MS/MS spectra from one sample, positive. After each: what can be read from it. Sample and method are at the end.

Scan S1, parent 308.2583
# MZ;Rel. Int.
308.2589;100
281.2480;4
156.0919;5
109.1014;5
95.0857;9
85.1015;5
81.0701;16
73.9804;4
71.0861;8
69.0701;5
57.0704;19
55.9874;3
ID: Ion formula C19H34NO2+; adduct and structure open. tR 484 s.
Peak assignments: 57.0704 = C4H9+; 69.0701 = C5H9+; 71.0861 = C5H11+; 81.0701 = C6H9+; 85.1015 = C6H13+; 95.0857 = C7H11+; 109.1014 = C8H13+ loss of C11H21NO2; 281.2480 = C18H33O2+ loss of HCN; 308.2589 = C19H34NO2+ (precursor)

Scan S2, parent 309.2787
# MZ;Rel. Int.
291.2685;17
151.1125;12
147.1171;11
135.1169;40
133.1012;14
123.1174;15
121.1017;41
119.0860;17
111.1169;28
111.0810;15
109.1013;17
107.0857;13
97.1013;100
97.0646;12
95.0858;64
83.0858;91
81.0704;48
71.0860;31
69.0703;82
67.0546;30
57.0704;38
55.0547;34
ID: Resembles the [M+H]+ spectrum of FA 22:1 (m/z 339.3258); the precursor differs by -C2H6. So [M+H]+ of C20H36O2. tR 425 s.
Peak assignments: 55.0547 = C4H7+; 57.0704 = C4H9+; 67.0546 = C5H7+; 69.0703 = C5H9+; 71.0860 = C5H11+; 81.0704 = C6H9+; 83.0858 = C6H11+; 95.0858 = C7H11+; 97.0646 = C6H9O+; 97.1013 = C7H13+; 107.0857 = C8H11+; 109.1013 = C8H13+; 111.0810 = C7H11O+ loss of C13H26O; 111.1169 = C8H15+ loss of C12H22O2; 119.0860 = C9H11+ loss of C11H26O2; 121.1017 = C9H13+ loss of C11H24O2; 123.1174 = C9H15+ loss of C11H22O2; 133.1012 = C10H13+ loss of C10H24O2; 135.1169 = C10H15+ loss of C10H22O2; 147.1171 = C11H15+ loss of C9H22O2; 291.2685 = C20H35O+ loss of H2O

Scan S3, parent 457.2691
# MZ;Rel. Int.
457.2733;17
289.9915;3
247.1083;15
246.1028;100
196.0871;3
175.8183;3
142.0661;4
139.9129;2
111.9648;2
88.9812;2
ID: C22H43NaO6P+; most likely C22H43O6P as [M+Na]+. No structure assigned. This ion alone may not settle the call. tR 533 s.

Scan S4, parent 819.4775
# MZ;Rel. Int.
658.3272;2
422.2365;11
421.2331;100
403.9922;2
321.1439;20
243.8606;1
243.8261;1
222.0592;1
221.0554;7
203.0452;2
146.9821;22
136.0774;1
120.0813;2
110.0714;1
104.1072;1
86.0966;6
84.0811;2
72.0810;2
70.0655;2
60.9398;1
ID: Ion formula C36H78NaO14P2+; adduct and structure open. Class: Organic phosphoric acids and derivatives. tR 393 s.
Peak assignments: 221.0554 = C6H15NaO5P+; 321.1439 = C12H27NaO6P+; 421.2331 = C18H39NaO7P+

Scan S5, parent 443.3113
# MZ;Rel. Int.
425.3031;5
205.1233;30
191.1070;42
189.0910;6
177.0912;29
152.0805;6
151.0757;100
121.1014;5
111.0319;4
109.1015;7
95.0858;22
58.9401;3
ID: C23H43N2O6+ fits the precursor and fragments; [M+H]+ of C23H42N2O6. Structure not assigned. tR 458 s.
Peak assignments: 95.0858 = C7H11+; 109.1015 = C8H13+; 121.1014 = C9H13+; 151.0757 = C9H11O2+; 177.0912 = C11H13O2+; 189.0910 = C12H13O2+; 191.1070 = C12H15O2+; 205.1233 = C13H17O2+; 425.3031 = C23H41N2O5+ loss of H2O

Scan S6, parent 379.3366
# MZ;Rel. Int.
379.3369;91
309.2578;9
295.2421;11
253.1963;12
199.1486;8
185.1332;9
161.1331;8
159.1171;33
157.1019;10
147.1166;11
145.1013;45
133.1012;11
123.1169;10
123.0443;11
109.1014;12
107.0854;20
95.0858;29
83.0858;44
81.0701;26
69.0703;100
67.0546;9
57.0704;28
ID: Ion formula C28H43+; adduct and structure open. Class: Steroids and steroid derivatives. tR 457 s.
Peak assignments: 57.0704 = C4H9+; 67.0546 = C5H7+; 69.0703 = C5H9+; 81.0701 = C6H9+; 83.0858 = C6H11+; 95.0858 = C7H11+; 107.0854 = C8H11+; 109.1014 = C8H13+; 123.1169 = C9H15+; 133.1012 = C10H13+; 145.1013 = C11H13+; 147.1166 = C11H15+; 157.1019 = C12H13+; 159.1171 = C12H15+; 161.1331 = C12H17+; 185.1332 = C14H17+ loss of C14H26; 199.1486 = C15H19+ loss of C13H24; 253.1963 = C19H25+ loss of C9H18; 295.2421 = C22H31+ loss of C6H12; 309.2578 = C23H33+ loss of C5H10; 379.3369 = C28H43+ (precursor)
Ranked candidates: Ergosterol, CC(C)C(C)C=CC(C)C1CCC2C3=CC=C4CC(O)CCC4(C)C3CCC21C as [M+H-H2O]+, p=26%; CC(C)C(C)C=CC(C)C1CCC2C3C(O)C=C4CC(O)CCC4(C)C3CCC12C as [M+H-2H2O]+, p=8%; CC1=C(C=CC2=CCCC3(C)C2CCC3C(C)C=CC(C)C(C)C)CC(O)CC1 as [M+H-H2O]+, p=4%; ergosta-7,22-diene-3beta,6beta-diol, CC(C)C(C)C=CC(C)C1CCC2C3=CC(O)C4CC(O)CCC4(C)C3CCC21C as [M+H-2H2O]+, p=3%; none of these, p=59%

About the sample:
Organism: Mus musculus
Acquired on: Q Exactive
Extract: methanol-water (1:1)
Method: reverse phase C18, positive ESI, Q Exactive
Project: ABX 3D Mouse Plates 1-16
MassIVE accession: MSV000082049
